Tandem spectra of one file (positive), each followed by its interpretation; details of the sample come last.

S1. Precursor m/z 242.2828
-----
57.070(100) <C4H9+>
58.073(16)
69.042(5)
71.082(21)
174.129(14)
-----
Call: Ion formula C16H36N+; adduct and structure open. Likely class: Organonitrogen compounds. Confidence 1.00. It comes off at 5.7 min.

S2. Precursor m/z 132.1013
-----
56.048(6)
58.065(100) <C3H8N+>
58.963(4)
59.072(15)
60.079(6)
62.928(21)
64.927(8)
73.028(4)
-----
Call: Ion formula C6H14NO2+; adduct and structure open. Confidence 1.00. It comes off at 5.1 min.
Chance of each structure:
- Beta-alanine betaine, C[N+](C)(C)CCC(=O)[O-] as [M]+ 26%
- Alanine betaine, CC(C(=O)[O-])[N+](C)(C)C as [M+H]+ 6%
- (3-hydroxy-2-oxopropyl)-trimethylazanium, C[N+](C)(C)CC(=O)CO as [M]+ 6%
- (2-methoxy-2-oxoethyl)-trimethylazanium, COC(=O)C[N+](C)(C)C as [M]+ 4%
- other 58%

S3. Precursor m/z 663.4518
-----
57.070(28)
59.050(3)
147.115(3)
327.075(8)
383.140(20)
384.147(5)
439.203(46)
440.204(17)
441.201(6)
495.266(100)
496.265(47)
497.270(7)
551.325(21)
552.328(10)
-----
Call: Not annotated. It comes off at 5.3 min.

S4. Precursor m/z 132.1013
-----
58.065(100) <C3H8N+>
59.068(6)
60.082(29) <C3H10N+>
62.929(54)
64.926(31)
65.037(14) <C5H5+>
73.028(13) <C3H5O2+>
77.041(7)
93.057(9)
-----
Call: Ion formula C6H14NO2+; adduct and structure open. Confidence 1.00. It comes off at 5.4 min.
Chance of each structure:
- Beta-alanine betaine, C[N+](C)(C)CCC(=O)[O-] as [M]+ 26%
- Alanine betaine, CC(C(=O)[O-])[N+](C)(C)C as [M+H]+ 6%
- (3-hydroxy-2-oxopropyl)-trimethylazanium, C[N+](C)(C)CC(=O)CO as [M]+ 6%
- (2-methoxy-2-oxoethyl)-trimethylazanium, COC(=O)C[N+](C)(C)C as [M]+ 4%
- other 58%

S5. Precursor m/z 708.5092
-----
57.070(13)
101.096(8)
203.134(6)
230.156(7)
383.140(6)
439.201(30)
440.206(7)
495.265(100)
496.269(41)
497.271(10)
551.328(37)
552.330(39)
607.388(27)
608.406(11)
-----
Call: No confident match or formula. It comes off at 5.3 min.

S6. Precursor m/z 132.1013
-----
58.065(100) <C3H8N+>
62.928(28)
64.929(10)
73.028(15) <C3H5O2+>
79.056(5)
91.053(5)
100.935(6)
-----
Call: Ion formula C6H14NO2+; adduct and structure open. Confidence 1.00. It comes off at 5.2 min.
Chance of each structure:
- Beta-alanine betaine, C[N+](C)(C)CCC(=O)[O-] as [M]+ 26%
- Alanine betaine, CC(C(=O)[O-])[N+](C)(C)C as [M+H]+ 6%
- (3-hydroxy-2-oxopropyl)-trimethylazanium, C[N+](C)(C)CC(=O)CO as [M]+ 6%
- (2-methoxy-2-oxoethyl)-trimethylazanium, COC(=O)C[N+](C)(C)C as [M]+ 4%
- other 58%

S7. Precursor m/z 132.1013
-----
56.049(7) <C3H6N+>
58.066(100) <C3H8N+>
59.070(5)
60.081(13) <C3H10N+>
62.928(12)
64.928(11)
73.029(13) <C3H5O2+>
117.061(5)
-----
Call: Ion formula C6H14NO2+; adduct and structure open. Confidence 1.00. It comes off at 5.1 min.
Chance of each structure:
- Beta-alanine betaine, C[N+](C)(C)CCC(=O)[O-] as [M]+ 26%
- Alanine betaine, CC(C(=O)[O-])[N+](C)(C)C as [M+H]+ 6%
- (3-hydroxy-2-oxopropyl)-trimethylazanium, C[N+](C)(C)CC(=O)CO as [M]+ 6%
- (2-methoxy-2-oxoethyl)-trimethylazanium, COC(=O)C[N+](C)(C)C as [M]+ 4%
- other 58%

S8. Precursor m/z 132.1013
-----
56.049(13) <C3H6N+>
58.065(100) <C3H8N+>
60.079(13)
62.086(6)
62.929(48)
64.930(24)
71.073(4)
73.028(2)
78.034(11)
79.040(3)
91.053(3)
-----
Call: Ion formula C6H14NO2+; adduct and structure open. Confidence 1.00. It comes off at 5.5 min.
Chance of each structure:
- Beta-alanine betaine, C[N+](C)(C)CCC(=O)[O-] as [M]+ 26%
- Alanine betaine, CC(C(=O)[O-])[N+](C)(C)C as [M+H]+ 6%
- (3-hydroxy-2-oxopropyl)-trimethylazanium, C[N+](C)(C)CC(=O)CO as [M]+ 6%
- (2-methoxy-2-oxoethyl)-trimethylazanium, COC(=O)C[N+](C)(C)C as [M]+ 4%
- other 58%

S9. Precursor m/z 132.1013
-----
56.051(16)
58.065(100) <C3H8N+>
59.068(23)
60.080(56) <C3H10N+>
62.928(21)
64.926(13)
73.026(11)
-----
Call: Ion formula C6H14NO2+; adduct and structure open. Confidence 1.00. It comes off at 5.2 min.
Chance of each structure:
- Beta-alanine betaine, C[N+](C)(C)CCC(=O)[O-] as [M]+ 26%
- Alanine betaine, CC(C(=O)[O-])[N+](C)(C)C as [M+H]+ 6%
- (3-hydroxy-2-oxopropyl)-trimethylazanium, C[N+](C)(C)CC(=O)CO as [M]+ 6%
- (2-methoxy-2-oxoethyl)-trimethylazanium, COC(=O)C[N+](C)(C)C as [M]+ 4%
- other 58%

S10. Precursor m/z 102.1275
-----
58.066(100) <C3H8N+>
59.068(14)
59.989(15)
72.080(7) <C4H10N+>
-----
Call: Likely formula C6H15N ([M+H]+, ion C6H16N+). Likely class: Organonitrogen compounds. Confidence 0.97. It comes off at 5.4 min.
Chance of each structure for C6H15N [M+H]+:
- Triethylamine, CCN(CC)CC 35%
- hexylamine, CCCCCCN 5%
- 1,3-Dimethylbutylamine, CC(C)CC(C)N 4%
- other 56%

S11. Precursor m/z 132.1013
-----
53.039(2)
58.066(100) <C3H8N+>
59.066(5)
59.077(28)
60.069(11)
60.080(26) <C3H10N+>
62.930(44)
64.927(34)
73.029(11) <C3H5O2+>
100.936(6)
-----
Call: Ion formula C6H14NO2+; adduct and structure open. Confidence 1.00. It comes off at 5.4 min.
Chance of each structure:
- Beta-alanine betaine, C[N+](C)(C)CCC(=O)[O-] as [M]+ 26%
- Alanine betaine, CC(C(=O)[O-])[N+](C)(C)C as [M+H]+ 6%
- (3-hydroxy-2-oxopropyl)-trimethylazanium, C[N+](C)(C)CC(=O)CO as [M]+ 6%
- (2-methoxy-2-oxoethyl)-trimethylazanium, COC(=O)C[N+](C)(C)C as [M]+ 4%
- other 58%

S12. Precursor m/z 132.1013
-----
56.049(18) <C3H6N+>
58.066(100) <C3H8N+>
59.071(9)
60.082(19)
62.929(21)
64.928(9)
73.030(8) <C3H5O2+>
73.075(8)
74.036(7)
74.927(4)
105.954(3)
118.064(4)
-----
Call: Ion formula C6H14NO2+; adduct and structure open. Confidence 1.00. It comes off at 5.5 min.
Chance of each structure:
- Beta-alanine betaine, C[N+](C)(C)CCC(=O)[O-] as [M]+ 26%
- Alanine betaine, CC(C(=O)[O-])[N+](C)(C)C as [M+H]+ 6%
- (3-hydroxy-2-oxopropyl)-trimethylazanium, C[N+](C)(C)CC(=O)CO as [M]+ 6%
- (2-methoxy-2-oxoethyl)-trimethylazanium, COC(=O)C[N+](C)(C)C as [M]+ 4%
- other 58%

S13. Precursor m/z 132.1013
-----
56.049(6) <C3H6N+>
58.066(100) <C3H8N+>
60.080(9) <C3H10N+>
62.928(30)
64.926(15)
66.032(7)
73.034(3)
78.031(6)
93.053(6)
111.038(4)
-----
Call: Ion formula C6H14NO2+; adduct and structure open. Confidence 1.00. It comes off at 5.5 min.
Chance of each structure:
- Beta-alanine betaine, C[N+](C)(C)CCC(=O)[O-] as [M]+ 26%
- Alanine betaine, CC(C(=O)[O-])[N+](C)(C)C as [M+H]+ 6%
- (3-hydroxy-2-oxopropyl)-trimethylazanium, C[N+](C)(C)CC(=O)CO as [M]+ 6%
- (2-methoxy-2-oxoethyl)-trimethylazanium, COC(=O)C[N+](C)(C)C as [M]+ 4%
- other 58%

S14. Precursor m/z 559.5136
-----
57.069(7) <C4H9+>
59.049(6) <C3H7O+>
79.052(4)
87.047(2)
135.118(6)
154.168(2)
195.124(2)
250.250(4) <C15H33NNa+>
269.249(3) <C17H33O2+>
278.257(3)
281.283(4) <C19H37O+>
281.300(4)
372.335(4)
559.517(100) <precursor>
-----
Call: Likely formula C34H68N2O2 ([M+Na]+, ion C34H68N2NaO2+). This ion alone may not settle the call. Confidence 0.93. It comes off at 5.3 min.

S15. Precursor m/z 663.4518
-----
57.036(4)
57.069(22)
327.075(6) <C18H16O4P+>
383.143(15) <C22H24O4P+>
384.136(4)
439.205(40) <C26H32O4P+>
440.211(10)
467.258(5)
495.264(100) <C30H40O4P+>
496.271(33)
497.263(4)
551.326(13) <C34H48O4P+>
552.330(9)
553.321(4)
-----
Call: Level 3: C42H63O4P | [M+H]+ | Tris(2,4-di-tert-butylphenyl)phosphate or isomer | CC(C)(C)c1ccc(OP(=O)(Oc2ccc(C(C)(C)C)cc2C(C)(C)C)Oc2ccc(C(C)(C)C)cc2C(C)(C)C)c(C(C)(C)C)c1. It comes off at 5.3 min.

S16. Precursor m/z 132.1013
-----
58.065(100) <C3H8N+>
59.068(29)
60.080(23) <C3H10N+>
62.930(46)
64.926(44)
65.039(30) <C5H5+>
77.035(9)
117.057(23)
-----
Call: Ion formula C6H14NO2+; adduct and structure open. Confidence 1.00. It comes off at 5.2 min.
Chance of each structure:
- Beta-alanine betaine, C[N+](C)(C)CCC(=O)[O-] as [M]+ 26%
- Alanine betaine, CC(C(=O)[O-])[N+](C)(C)C as [M+H]+ 6%
- (3-hydroxy-2-oxopropyl)-trimethylazanium, C[N+](C)(C)CC(=O)CO as [M]+ 6%
- (2-methoxy-2-oxoethyl)-trimethylazanium, COC(=O)C[N+](C)(C)C as [M]+ 4%
- other 58%

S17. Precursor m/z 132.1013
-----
58.066(100) <C3H8N+>
59.070(6)
60.080(23) <C3H10N+>
61.083(5)
62.929(25)
64.926(8)
73.028(15) <C3H5O2+>
119.072(2)
-----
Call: Ion formula C6H14NO2+; adduct and structure open. Confidence 1.00. It comes off at 5.2 min.
Chance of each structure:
- Beta-alanine betaine, C[N+](C)(C)CCC(=O)[O-] as [M]+ 26%
- Alanine betaine, CC(C(=O)[O-])[N+](C)(C)C as [M+H]+ 6%
- (3-hydroxy-2-oxopropyl)-trimethylazanium, C[N+](C)(C)CC(=O)CO as [M]+ 6%
- (2-methoxy-2-oxoethyl)-trimethylazanium, COC(=O)C[N+](C)(C)C as [M]+ 4%
- other 58%

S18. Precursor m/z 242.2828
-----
57.070(100) <C4H9+>
58.066(21) <C3H8N+>
71.050(8)
71.086(9) <C5H11+>
107.060(32)
135.076(7)
154.082(14)
162.098(18)
174.117(4)
186.081(14)
187.093(8)
196.966(5)
212.116(16)
-----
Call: Ion formula C16H36N+; adduct and structure open. Likely class: Organonitrogen compounds. Confidence 0.98. It comes off at 5.6 min.

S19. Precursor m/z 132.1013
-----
58.066(100) <C3H8N+>
59.073(19)
60.081(19) <C3H10N+>
61.085(11)
62.929(54)
64.927(22)
65.039(12) <C5H5+>
73.028(55) <C3H5O2+>
-----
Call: Ion formula C6H14NO2+; adduct and structure open. Confidence 1.00. It comes off at 5.4 min.
Chance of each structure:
- Beta-alanine betaine, C[N+](C)(C)CCC(=O)[O-] as [M]+ 26%
- Alanine betaine, CC(C(=O)[O-])[N+](C)(C)C as [M+H]+ 6%
- (3-hydroxy-2-oxopropyl)-trimethylazanium, C[N+](C)(C)CC(=O)CO as [M]+ 6%
- (2-methoxy-2-oxoethyl)-trimethylazanium, COC(=O)C[N+](C)(C)C as [M]+ 4%
- other 58%

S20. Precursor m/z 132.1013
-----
56.051(19)
58.064(100) <C3H8N+>
59.064(9)
60.079(5)
62.930(19)
64.926(18)
71.071(9)
73.026(38)
79.054(3)
-----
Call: Ion formula C6H14NO2+; adduct and structure open. Confidence 1.00. It comes off at 5.4 min.
Chance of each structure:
- Beta-alanine betaine, C[N+](C)(C)CCC(=O)[O-] as [M]+ 26%
- Alanine betaine, CC(C(=O)[O-])[N+](C)(C)C as [M+H]+ 6%
- (3-hydroxy-2-oxopropyl)-trimethylazanium, C[N+](C)(C)CC(=O)CO as [M]+ 6%
- (2-methoxy-2-oxoethyl)-trimethylazanium, COC(=O)C[N+](C)(C)C as [M]+ 4%
- other 58%

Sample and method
Species named by the depositors: Marine sponges, algae and tunicates
Study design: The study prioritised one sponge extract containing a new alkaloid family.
Material: marine sponge n-BuOH extract
Extract: n-BuOH partition of EtOH extract
Method: UPLC-QTOF MS/MS, Agilent 6545
Study: Marine Specimens Lab
